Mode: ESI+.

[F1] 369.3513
69.0721: 2
81.0718: 5
83.0873: 2
93.0717: 3
95.0871: 7
105.0712: 3 = C8H9+
107.0867: 3 = C8H11+
109.1024: 6 = C8H13+
119.0864: 5 = C9H11+
121.1018: 4 = C9H13+
123.1176: 4 = C9H15+
133.1019: 6 = C10H13+
135.1174: 12 = C10H15+
147.1175: 18 = C11H15+
149.1330: 7 = C11H17+
159.1174: 2 = C12H15+
161.1331: 22 = C12H17+
163.1491: 3 = C12H19+
175.1487: 9 = C13H19+
187.1487: 2 = C14H19+
189.1643: 5 = C14H21+
201.1639: 4 = C15H21+
203.1799: 4 = C15H23+
205.1958: 2 = C15H25+
215.1796: 7 = C16H23+
217.1951: 3 = C16H25+
219.2114: 3 = C16H27+
229.1960: 3 = C17H25+
233.2272: 4 = C17H29+
243.2112: 7 = C18H27+
247.2434: 3 = C18H31+
257.2266: 4 = C19H29+
259.2427: 5 = C19H31+
273.2585: 4 = C20H33+ loss of C7H12
287.2733: 4 = C21H35+ loss of C6H10
369.3515: 100 = C27H45+ precursor
Annotation?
Composition C27H45+; not identified further. (p = 1.00). It comes off at 11.0 min.

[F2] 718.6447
147.1166: 2
161.1340: 3
369.3505: 100 = C27H45+
397.3820: 28 = C29H49+
718.6459: 37 = C49H84NO2+ precursor
What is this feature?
Fragments are those of a cholesteryl ester. Mass fits CE 22:4, C49H80O2, as [M+NH4]+. It comes off at 10.9 min.

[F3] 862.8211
561.5233: 5 = C37H69O3+
563.5374: 100 = C37H71O3+
565.5569: 22 = C37H73O3+
575.5013: 6
577.5189: 22
589.5514: 99
591.5664: 5
603.5333: 6
845.7871: 16
862.8148: 94 = C55H108NO5+ precursor
Annotation?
Lipid TG O-52:2 (C55H104O5, [M+NH4]+), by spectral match. It comes off at 11.0 min.

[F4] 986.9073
100.1133: 6
601.5369: 3
603.5263: 1
603.5385: 7 = C39H71O4+
605.5580: 5
606.5509: 1 = C38H72NO4+
629.5333: 2
629.5482: 4 = C41H73O4+
631.5692: 18 = C41H75O4+
633.5670: 5 = C40H75NO4+•
633.5933: 7
657.5886: 1
673.4930: 1
969.8350: 7
986.9067: 100 = C63H120NO6+ precursor
Annotation?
Composition C63H120NO6+; not identified further. Class: Glycerolipids. (p = 1.00). It comes off at 10.9 min.

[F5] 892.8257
563.4972: 1
565.5091: 1
577.5160: 5
579.5291: 1
591.5320: 28 = C38H71O4+
592.5337: 1
593.5479: 28 = C38H73O4+
605.5464: 26
607.5647: 1 = C39H75O4+
619.5612: 8
633.5782: 1
857.7055: 1
875.8010: 1
892.8265: 100 = C56H110NO6+ precursor
Which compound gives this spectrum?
[M+NH4]+ of TG 53:1, C56H106O6 (rule-based lipid annotation). It comes off at 11.0 min.

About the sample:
Source: Homo sapiens
Study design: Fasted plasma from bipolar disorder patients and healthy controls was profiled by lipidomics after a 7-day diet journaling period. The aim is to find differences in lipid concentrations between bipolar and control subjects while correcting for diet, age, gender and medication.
Clinical group: bipolar disorder (type I)
Method: positive mode QTOF
Material: fasted plasma
Study: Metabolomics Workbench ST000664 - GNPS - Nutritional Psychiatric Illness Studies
